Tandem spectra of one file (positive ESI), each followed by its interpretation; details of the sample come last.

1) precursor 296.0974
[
85.0286 <19> [C4H5O2+]
88.0395 <29> [C3H6NO2+]
97.0286 <38> [C5H5O2+]
112.0396 <16> [C5H6NO2+]
116.0343 <18> [C4H6NO3+]
128.0344 <20> [C5H6NO3+]
134.0450 <57> [C4H8NO4+]
143.0580 <21>
146.0450 <27> [C5H8NO4+]
166.0502 <25> [C8H8NO3+]
194.0452 <29> [C9H8NO4+]
212.0558 <89> [C9H10NO5+ loss of CH8O4]
260.0768 <100> [C10H14NO7+ loss of 2 H2O]
278.0872 <95> [C10H16NO8+ loss of H2O]
]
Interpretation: Likely formula C10H17NO9 ([M+H]+, ion C10H18NO9+). Likely class: Carboxylic acids and derivatives. (p = 1.00). Retention time: 1.6 min.
Structure candidates for C10H17NO9 [M+H]+, most likely first: O=C(O)CC(NCC(=O)C(O)C(O)C(O)CO)C(=O)O (27%); O=C(O)CC(NCC1(O)OC(CO)C(O)C1O)C(=O)O (6%); something else (67%)

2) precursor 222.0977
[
74.0604 <11> [C3H8NO+]
91.0544 <37> [C7H7+]
103.0391 <25> [C4H7O3+]
118.0415 <14>
119.0494 <62>
135.0442 <32>
140.0708 <10> [C7H10NO2+ loss of CH6O4]
146.0813 <13> [C6H12NO3+ loss of C2H4O3]
158.0816 <30> [C7H12NO3+ loss of CH2O2 + H2O]
163.0391 <13>
176.0921 <100> [C7H14NO4+ loss of CH2O2]
178.1229 <47>
186.0763 <15> [C8H12NO4+ loss of 2 H2O]
222.0971 <58> [C8H16NO6+ precursor]
]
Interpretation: Likely formula C8H15NO6 ([M+H]+, ion C8H16NO6+). Likely class: Carboxylic acids and derivatives. (p = 0.99). Retention time: 1.7 min.
Structure candidates for C8H15NO6 [M+H]+, most likely first: avenic acid B, O=C(O)C(O)CCNC(CCO)C(=O)O (20%); CC(O)C(NCCC(O)C(=O)O)C(=O)O (in silico) (4%); something else (76%)

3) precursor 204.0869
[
70.0655 <13> [C4H8N+]
84.0446 <100> [C4H6NO+]
85.0286 <22> [C4H5O2+]
96.0445 <8> [C5H6NO+]
97.0286 <5> [C5H5O2+]
103.0391 <26> [C4H7O3+]
114.0552 <19> [C5H8NO2+ loss of C3H6O3]
126.0552 <36> [C6H8NO2+ loss of C2H6O3]
138.0552 <8> [C7H8NO2+ loss of CH6O3]
144.0659 <6> [C6H10NO3+ loss of C2H4O2]
158.0815 <21> [C7H12NO3+ loss of CH2O2]
168.0659 <4> [C8H10NO3+ loss of 2 H2O]
186.0763 <7> [C8H12NO4+ loss of H2O]
204.0870 <48> [C8H14NO5+ precursor]
]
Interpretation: The ion is C8H14NO5+. (p = 1.00). Retention time: 1.7 min.

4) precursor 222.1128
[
73.0288 <9> [C3H5O2+]
91.0544 <46> [C7H7+]
98.9755 <11>
116.9861 <9>
118.0414 <12> [C8H6O+•]
119.0179 <12>
119.0493 <70> [C8H7O+]
125.0243 <8> [C6H5O3+ loss of C6H11N]
135.0442 <37> [C8H7O2+ loss of C4H9NO]
142.0389 <11>
163.0392 <15> [C9H7O3+ loss of C3H9N]
178.0312 <8>
178.1229 <51> [C11H16NO+ loss of CO2]
222.1129 <100> [C12H16NO3+ precursor]
]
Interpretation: The ion is C12H16NO3+. (p = 1.00). Retention time: 1.6 min.

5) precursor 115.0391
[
70.0655 <9>
71.0131 <19> [C3H3O2+ loss of C2H4O]
73.0287 <51> [C3H5O2+ loss of C2H2O]
74.0240 <5>
74.9378 <4>
85.0286 <67> [C4H5O2+ loss of CH2O]
87.0078 <17> [C3H3O3+ loss of C2H4]
87.0442 <48> [C4H7O2+ loss of CO]
88.9685 <7>
90.9479 <5>
92.9481 <3>
97.0285 <67> [C5H5O2+ loss of H2O]
98.0601 <4>
115.0391 <100> [C5H7O3+ precursor]
]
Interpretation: Level 4: C5H7O3+. Retention time: 1.6 min.

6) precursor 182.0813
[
91.0544 <21> [C7H7+ loss of C2H5NO3]
95.0493 <9> [C6H7O+ loss of C3H5NO2]
119.0493 <36> [C8H7O+ loss of CH5NO2]
123.0442 <59> [C7H7O2+ loss of C2H5NO]
136.0759 <100> [C8H10NO+ loss of CH2O2]
147.0442 <18> [C9H7O2+ loss of H2O + NH3]
165.0549 <32> [C9H9O3+ loss of NH3]
182.0814 <4> [C9H12NO3+ precursor]
]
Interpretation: The ion is C9H12NO3+. Likely class: Carboxylic acids and derivatives. (p = 1.00). Retention time: 1.2 min.

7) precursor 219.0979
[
84.0446 <100> [C4H6NO+]
90.0551 <83> [C3H8NO2+]
128.0707 <7> [C6H10NO2+ loss of C2H5NO3]
130.0501 <38> [C5H8NO3+ loss of C3H7NO2]
156.0658 <47> [C7H10NO3+ loss of CH5NO2]
202.0712 <27> [C8H12NO5+ loss of NH3]
219.0980 <12> [C8H15N2O5+ precursor]
]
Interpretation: Level 2: Gamma-Glutamylalanine | C8H14N2O5 | [M+H]+ | CC(NC(=O)CCC(N)C(=O)O)C(=O)O. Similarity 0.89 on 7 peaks. Retention time: 1.7 min.

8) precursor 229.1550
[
70.0655 <16> [C4H8N+]
73.0288 <4> [C3H5O2+]
85.0288 <2> [C4H5O2+]
98.9754 <2>
114.0552 <3> [C5H8NO2+]
116.9862 <2>
119.0179 <3>
124.0758 <3> [C7H10NO+]
134.9966 <2>
142.0865 <25> [C7H12NO2+ loss of C4H9NO]
146.9966 <2>
170.0819 <2> [C8H12NO3+ loss of C3H9N]
219.0182 <2>
229.1551 <100> [C11H21N2O3+ precursor]
]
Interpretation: The ion is C11H21N2O3+. (p = 0.96). Retention time: 1.5 min.
Structure candidates, most likely first: Tmap, CC(C(=O)N1CCCC1C(=O)[O-])[N+](C)(C)C as [M]+ (27%); C[N+](C)(C)CCC(=O)N1CCCC1C(=O)O as [M]+ (in silico) (5%); something else (68%)

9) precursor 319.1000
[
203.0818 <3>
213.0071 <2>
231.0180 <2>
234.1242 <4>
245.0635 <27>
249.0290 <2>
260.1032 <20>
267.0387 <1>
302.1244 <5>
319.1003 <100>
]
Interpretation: No confident match or formula. Retention time: 1.7 min.

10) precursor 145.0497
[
71.0495 <27> [C4H7O+ loss of C2H2O3]
81.0337 <11> [C5H5O+ loss of CH2O2 + H2O]
83.0130 <7> [C4H3O2+ loss of C2H6O2]
85.0286 <23> [C4H5O2+ loss of C2H4O2]
97.0286 <7> [C5H5O2+ loss of CH4O2]
99.0442 <100> [C5H7O2+ loss of CH2O2]
122.0194 <5>
127.0391 <23> [C6H7O3+ loss of H2O]
145.0498 <19> [C6H9O4+ precursor]
]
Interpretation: The ion is C6H9O4+. (p = 1.00). Retention time: 1.6 min.

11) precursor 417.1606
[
73.0288 <22> [C3H5O2+]
75.0444 <27> [C3H7O2+]
85.0286 <100> [C4H5O2+]
91.0391 <99> [C3H7O3+]
93.0548 <84> [C3H9O3+]
97.0286 <49> [C5H5O2+]
99.0441 <5> [C5H7O2+]
115.0389 <5> [C5H7O3+]
127.0392 <45> [C6H7O3+]
145.0498 <65> [C6H9O4+]
163.0604 <75> [C6H11O5+]
255.1080 <4> [C9H19O8+]
]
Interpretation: The ion is C15H29O13+. (p = 1.00). Retention time: 1.2 min.

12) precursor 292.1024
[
84.0446 <72> [C4H6NO+]
85.0286 <27> [C4H5O2+]
97.0286 <87> [C5H5O2+]
102.0551 <26> [C4H8NO2+]
114.0552 <37> [C5H8NO2+]
130.0501 <44> [C5H8NO3+]
142.0502 <24> [C6H8NO3+]
148.0607 <53> [C5H10NO4+]
180.0656 <25> [C9H10NO3+]
208.0609 <35> [C10H10NO4+ loss of CH8O4]
226.0716 <100> [C10H12NO5+ loss of CH6O3]
246.0975 <32> [C10H16NO6+ loss of CH2O2]
274.0921 <69> [C11H16NO7+ loss of H2O]
292.1027 <84> [C11H18NO8+ precursor]
]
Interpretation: The ion is C11H18NO8+. Likely class: Carboxylic acids and derivatives. (p = 1.00). Retention time: 1.2 min.

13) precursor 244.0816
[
81.0338 <54> [C5H5O+]
84.0447 <30> [C4H6NO+]
85.0288 <18> [C4H5O2+]
97.0286 <96> [C5H5O2+]
112.0506 <12>
130.0498 <15> [C5H8NO3+]
134.0604 <46> [C8H8NO+]
156.0365 <14>
162.0555 <27> [C9H8NO2+ loss of CH6O4]
180.0659 <100> [C9H10NO3+ loss of CH2O2 + H2O]
196.0604 <31> [C9H10NO4+ loss of CH4O2]
208.0606 <13> [C10H10NO4+ loss of 2 H2O]
226.0714 <38> [C10H12NO5+ loss of H2O]
244.0809 <23> [C10H14NO6+ precursor]
]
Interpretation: The ion is C10H14NO6+. Likely class: Carboxylic acids and derivatives. (p = 0.99). Retention time: 1.4 min.

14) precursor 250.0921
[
84.0446 <100> [C4H6NO+]
85.0286 <38> [C4H5O2+]
98.0602 <40> [C5H8NO+]
114.0552 <44> [C5H8NO2+]
126.0551 <90> [C6H8NO2+]
130.0501 <55> [C5H8NO3+]
140.0708 <41> [C7H10NO2+]
142.0501 <35> [C6H8NO3+]
148.0606 <81> [C5H10NO4+]
168.0658 <39> [C8H10NO3+ loss of CH6O4]
186.0764 <36> [C8H12NO4+ loss of CH2O2 + H2O]
204.0870 <76> [C8H14NO5+ loss of CH2O2]
214.0713 <35> [C9H12NO5+ loss of 2 H2O]
250.0924 <90> [C9H16NO7+ precursor]
]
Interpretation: Likely formula C9H15NO7 ([M+H]+, ion C9H16NO7+). (p = 0.91). Retention time: 1.4 min.
Structure candidates for C9H15NO7 [M+H]+, most likely first: O=C(O)CCC(NCCC(O)C(=O)O)C(=O)O (in silico) (15%); CC(N=CC1(O)OCC(O)C(O)C1O)C(=O)O (3%); O=C(O)CCC(NCC(O)CC(=O)O)C(=O)O (in silico) (3%); something else (79%)

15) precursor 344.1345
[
95.0493 <5> [C6H7O+]
97.0286 <12> [C5H5O2+]
123.0442 <53> [C7H7O2+]
127.0392 <6> [C6H7O3+]
144.0658 <20> [C6H10NO3+]
162.0764 <100> [C6H12NO4+]
165.0549 <19> [C9H9O3+]
180.0870 <7> [C6H14NO5+]
326.1236 <5> [C15H20NO7+ loss of H2O]
]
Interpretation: Likely formula C15H21NO8 ([M+H]+, ion C15H22NO8+). (p = 0.98). Retention time: 1.7 min.

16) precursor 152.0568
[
109.0510 <1> [C4H5N4+ loss of HNCO]
110.0350 <6> [C4H4N3O+ loss of CH2N2]
128.0456 <4>
134.0462 <1> [C5H4N5+ loss of H2O]
135.0303 <11> [C5H3N4O+ loss of NH3]
152.0570 <100> [C5H6N5O+ precursor]
]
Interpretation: [M+H]+, C5H5N5O, Nc1nc(O)c2[nH]cnc2n1, guanine [level 2]. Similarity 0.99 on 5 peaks. Retention time: 1.2 min.

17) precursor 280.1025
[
81.0338 <48> [C5H5O+]
84.0446 <41> [C4H6NO+]
85.0286 <16> [C4H5O2+]
97.0286 <61> [C5H5O2+]
114.0551 <21> [C5H8NO2+]
130.0501 <22> [C5H8NO3+]
131.0578 <23>
134.0602 <24> [C8H8NO+]
162.0552 <23> [C9H8NO2+]
180.0658 <97> [C9H10NO3+]
216.0874 <33> [C9H14NO5+ loss of CH2O2 + H2O]
226.0715 <63> [C10H12NO5+ loss of 3 H2O]
244.0818 <76> [C10H14NO6+ loss of 2 H2O]
262.0923 <100> [C10H16NO7+ loss of H2O]
]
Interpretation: Likely formula C10H17NO8 ([M+H]+, ion C10H18NO8+). Likely class: Carboxylic acids and derivatives. (p = 0.98). Retention time: 1.4 min.
Structure candidates for C10H17NO8 [M+H]+, most likely first: O=C(O)CCC(NCC1(O)OCC(O)C1O)C(=O)O (in silico) (7%); O=C(O)CCC(NCC(=O)C(O)C(O)CO)C(=O)O (in silico) (4%); NC(CCC(=O)O)C(=O)OCC1OC(O)C(O)C1O (4%); something else (85%)

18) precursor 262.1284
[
72.0811 <62> [C4H10N+]
84.0446 <35> [C4H6NO+]
84.0810 <40> [C5H10N+]
85.0286 <17> [C4H5O2+]
87.0317 <18>
97.0286 <29> [C5H5O2+]
118.0864 <35> [C5H12NO2+]
130.0500 <32> [C5H8NO3+]
130.0865 <22> [C6H12NO2+]
133.0609 <35>
198.1127 <39> [C10H16NO3+ loss of CH2O2 + H2O]
216.1235 <100> [C10H18NO4+ loss of CH2O2]
244.1181 <81> [C11H18NO5+ loss of H2O]
262.1284 <82> [C11H20NO6+ precursor]
]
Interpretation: The ion is C11H20NO6+. Likely class: Carboxylic acids and derivatives. (p = 1.00). Retention time: 1.6 min.

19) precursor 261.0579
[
84.0810 <2>
86.0966 <3>
219.0179 <2>
229.0329 <7> [C7H10NaO7+ loss of CH4O]
243.0479 <32> [C8H12NaO7+ loss of H2O]
261.0585 <100> [C8H14NaO8+ precursor]
]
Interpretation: Likely formula C8H14O8 ([M+Na]+, ion C8H14NaO8+). (p = 0.94). Retention time: 1.3 min.

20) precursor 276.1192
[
84.0446 <69> [C4H6NO+]
101.0711 <10> [C4H9N2O+]
102.0550 <5> [C4H8NO2+]
130.0501 <100> [C5H8NO3+]
147.0766 <56> [C5H11N2O3+]
168.0659 <5> [C8H10NO3+]
276.1164 <8> [C10H18N3O6+ precursor]
]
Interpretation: [M+H]+ of gamma-Glutamylglutamine (C10H17N3O6); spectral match. NC(=O)CCC(NC(=O)CCC(N)C(=O)O)C(=O)O Ambiguous: Glu-Gln (NC(=O)CCC(NC(=O)C(N)CCC(=O)O)C(=O)O) fits too. Retention time: 1.6 min.

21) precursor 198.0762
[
107.0493 <18> [C7H7O+ loss of C2H5NO3]
111.0442 <14> [C6H7O2+ loss of C3H5NO2]
121.0650 <4>
134.0603 <4> [C8H8NO+ loss of CH2O2 + H2O]
135.0443 <41> [C8H7O2+ loss of CH5NO2]
139.0392 <48> [C7H7O3+ loss of C2H5NO]
152.0709 <100> [C8H10NO2+ loss of CH2O2]
163.0394 <9> [C9H7O3+ loss of H2O + NH3]
181.0498 <23> [C9H9O4+ loss of NH3]
198.0762 <7> [C9H12NO4+ precursor]
]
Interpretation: [M+H]+ of dopa (C9H11NO4); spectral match. C(N)(Cc1ccc(O)c(O)c1)C(=O)O. Compound class: Organic acids and derivatives > Carboxylic acids and derivatives. Retention time: 1.7 min.

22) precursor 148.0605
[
84.0446 <100> [C4H6NO+ loss of CH2O2 + H2O]
102.0551 <24> [C4H8NO2+ loss of CH2O2]
130.0500 <18> [C5H8NO3+ loss of H2O]
]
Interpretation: Best structure, with high confidence: glutamic acid, NC(CCC(=O)O)C(=O)O (C5H9NO4, [M+H]+). Likely class: Carboxylic acids and derivatives. (p = 0.94). Retention time: 1.6 min.
Structure candidates for C5H9NO4 [M+H]+, most likely first: glutamic acid, NC(CCC(=O)O)C(=O)O (94%); something else (6%)

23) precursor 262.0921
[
81.0338 <52> [C5H5O+]
84.0447 <48> [C4H6NO+]
87.0316 <28>
97.0286 <78> [C5H5O2+]
130.0501 <22> [C5H8NO3+]
131.0578 <33>
134.0603 <29> [C8H8NO+]
162.0553 <26> [C9H8NO2+]
180.0658 <100> [C9H10NO3+ loss of CH6O4]
198.0764 <20> [C9H12NO4+ loss of CH2O2 + H2O]
216.0872 <33> [C9H14NO5+ loss of CH2O2]
226.0714 <49> [C10H12NO5+ loss of 2 H2O]
244.0817 <47> [C10H14NO6+ loss of H2O]
262.0926 <41> [C10H16NO7+ precursor]
]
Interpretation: The ion is C10H16NO7+. (p = 0.94). Retention time: 1.4 min.

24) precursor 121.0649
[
77.0389 <2> [C6H5+ loss of C2H4O]
91.0544 <36> [C7H7+ loss of CH2O]
93.0449 <3>
93.0701 <46> [C7H9+ loss of CO]
95.0493 <27> [C6H7O+ loss of C2H2]
103.0544 <48> [C8H7+ loss of H2O]
105.0449 <3>
121.0650 <100> [C8H9O+ precursor]
]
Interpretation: The ion is C8H9O+. (p = 1.00). Retention time: 1.7 min.

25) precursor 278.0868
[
88.0395 <37> [C3H6NO2+]
97.0286 <65> [C5H5O2+]
112.0394 <34> [C5H6NO2+]
127.0391 <25> [C6H7O3+]
128.0343 <26> [C5H6NO3+]
134.0450 <62> [C4H8NO4+]
143.0580 <37>
146.0450 <31> [C5H8NO4+]
154.0502 <26> [C7H8NO3+]
166.0502 <30> [C8H8NO3+]
194.0451 <39> [C9H8NO4+ loss of CH8O4]
212.0558 <83> [C9H10NO5+ loss of CH6O3]
260.0766 <100> [C10H14NO7+ loss of H2O]
278.0888 <65> [C10H16NO8+ precursor]
]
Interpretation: The ion is C10H16NO8+. Likely class: Carboxylic acids and derivatives. (p = 0.98). Retention time: 1.6 min.

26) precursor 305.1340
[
70.0655 <8> [C4H8N+]
86.0603 <12> [C4H8NO+]
114.0551 <53> [C5H8NO2+ (piece *CN1CCC1C(=O)O)]
140.0707 <5> [C7H10NO2+]
142.0865 <22> [C7H12NO2+]
146.0813 <8> [C6H12NO3+]
158.0815 <10> [C7H12NO3+]
169.0975 <5> [C8H13N2O2+]
186.0764 <100> [C8H12NO4+ (piece *C(CCN1CCC1C(=O)O)C(=O)O)]
197.0923 <6> [C9H13N2O3+]
204.0871 <9> [C8H14NO5+ (piece *CCC(NCCC(O)C(=O)O)C(=O)O)]
241.1186 <6> [C11H17N2O4+ loss of CH2O2 + H2O]
287.1237 <41> [C12H19N2O6+ loss of H2O]
305.1341 <17> [C12H21N2O7+ precursor]
]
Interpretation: Level 2: Deoxymugineic acid (DMA) | C12H20N2O7 | [M+H]+ | O=C(O)C(O)CCNC(CCN1CCC1C(=O)O)C(=O)O. Compound class: Carboxylic acids and derivatives. Retention time: 1.6 min.

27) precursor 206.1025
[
84.0446 <100> [C4H6NO+]
85.0286 <15> [C4H5O2+]
86.0603 <7> [C4H8NO+]
96.0809 <77> [C6H10N+]
102.0550 <7> [C4H8NO2+]
116.0708 <12> [C5H10NO2+ loss of C3H6O3]
124.0759 <61> [C7H10NO+ loss of CH6O4]
142.0865 <85> [C7H12NO2+ loss of CH2O2 + H2O]
146.0812 <8> [C6H12NO3+ loss of C2H4O2]
160.0609 <10> [C6H10NO4+ loss of C2H6O]
160.0971 <92> [C7H14NO3+ loss of CH2O2]
170.0814 <80> [C8H12NO3+ loss of 2 H2O]
188.0921 <23> [C8H14NO4+ loss of H2O]
206.1026 <69> [C8H16NO5+ precursor]
]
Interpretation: Likely formula C8H15NO5 ([M+H]+, ion C8H16NO5+). Likely class: Carboxylic acids and derivatives. (p = 0.98). Retention time: 1.5 min.

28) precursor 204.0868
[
84.0446 <100> [C4H6NO+]
85.0286 <21> [C4H5O2+]
96.0445 <18> [C5H6NO+]
97.0286 <15> [C5H5O2+]
103.0392 <15> [C4H7O3+]
114.0551 <16> [C5H8NO2+ loss of C3H6O3]
126.0551 <58> [C6H8NO2+ loss of C2H6O3]
138.0552 <28> [C7H8NO2+ loss of CH6O3]
140.0707 <9> [C7H10NO2+ loss of CH2O2 + H2O]
144.0657 <12> [C6H10NO3+ loss of C2H4O2]
147.0443 <42>
168.0659 <10> [C8H10NO3+ loss of 2 H2O]
186.0764 <16> [C8H12NO4+ loss of H2O]
204.0868 <29> [C8H14NO5+ precursor]
]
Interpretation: The ion is C8H14NO5+. Likely class: Organooxygen compounds. (p = 1.00). Retention time: 1.3 min.

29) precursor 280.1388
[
72.0811 <34> [C4H10N+]
84.0810 <20> [C5H10N+]
85.0286 <10> [C4H5O2+]
97.0286 <18> [C5H5O2+]
118.0864 <22> [C5H12NO2+]
127.0391 <9>
130.0864 <14> [C6H12NO2+]
150.0916 <9> [C9H12NO+]
196.0971 <11> [C10H14NO3+ loss of CH8O4]
198.1127 <21> [C10H16NO3+ loss of CH6O4]
216.1235 <69> [C10H18NO4+ loss of CH2O2 + H2O]
234.1340 <13> [C10H20NO5+ loss of CH2O2]
244.1181 <56> [C11H18NO5+ loss of 2 H2O]
262.1285 <100> [C11H20NO6+ loss of H2O]
]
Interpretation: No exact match. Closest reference: a known compound, CC(C)(C)C(N)C(=O)OCC(=O)C(O)C(O)C(O)CO ([M+H]+ 294.1547), shifted by -14.0157 (-CH2). Formula C11H21NO7, [M+H]+. The link is tentative. Retention time: 1.6 min.

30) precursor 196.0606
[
84.0446 <20> [C4H6NO+]
94.0653 <25> [C6H8N+]
122.0602 <64> [C7H8NO+ loss of C2H2O3]
140.0707 <14> [C7H10NO2+ loss of C2O2]
150.0552 <100> [C8H8NO2+ loss of CH2O2]
168.0658 <30> [C8H10NO3+ loss of CO]
196.0607 <96> [C9H10NO4+ precursor]
]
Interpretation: The ion is C9H10NO4+. (p = 1.00). Retention time: 1.4 min.

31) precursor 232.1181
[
72.0811 <26> [C4H10N+]
84.0810 <29> [C5H10N+]
85.0286 <6> [C4H5O2+]
87.0317 <18>
114.0916 <5> [C6H12NO+]
131.0579 <21>
150.0917 <11> [C9H12NO+ loss of CH6O4]
168.1022 <45> [C9H14NO2+ loss of CH2O2 + H2O]
172.0972 <14> [C8H14NO3+ loss of C2H4O2]
186.1128 <100> [C9H16NO3+ loss of CH2O2]
196.0970 <6> [C10H14NO3+ loss of 2 H2O]
204.1235 <17> [C9H18NO4+ loss of CO]
214.1078 <50> [C10H16NO4+ loss of H2O]
232.1184 <50> [C10H18NO5+ precursor]
]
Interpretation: The ion is C10H18NO5+. Likely class: Carboxylic acids and derivatives. (p = 0.99). Retention time: 1.6 min.

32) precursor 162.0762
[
84.0446 <100> [C4H6NO+ loss of C2H6O3]
88.0758 <20>
102.0551 <8> [C4H8NO2+ (piece *CCC(N)C(=O)O)]
116.0707 <54> [C5H10NO2+ loss of CH2O2]
130.0500 <20> [C5H8NO3+ loss of CH4O]
145.0497 <7> [C6H9O4+ loss of NH3]
162.0766 <5> [C6H12NO4+ precursor]
]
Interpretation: Level 2: Glutamic acid gamma methyl ester | C6H11NO4 | [M+H]+ | COC(=O)CCC(N)C(=O)O. Retention time: 1.2 min.

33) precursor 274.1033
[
107.0606 <4> [C6H7N2+]
125.0711 <38> [C6H9N2O+]
135.0555 <4> [C7H7N2O+]
145.0610 <7> [C5H9N2O3+]
153.0661 <11> [C7H9N2O2+]
169.0611 <70> [C7H9N2O3+]
171.0766 <29> [C7H11N2O3+]
181.0610 <12> [C8H9N2O3+ loss of C2H7NO3]
199.0716 <100> [C8H11N2O4+ loss of C2H5NO2]
274.1035 <41> [C10H16N3O6+ precursor]
]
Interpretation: Likely formula C10H15N3O6 ([M+H]+, ion C10H16N3O6+). Likely class: Carboxylic acids and derivatives. (p = 0.86). Retention time: 1.5 min.

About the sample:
Organism listed for the study: Solanum lycopersicum
Mass spectrometer: Q Exactive
Run details: method: Scherzo column, positive ESI, Q Exactive; extract: methanol-water (1:1)
Study: Tomato Endophyte Positive Mode
Tags: Tomato, Endophyte
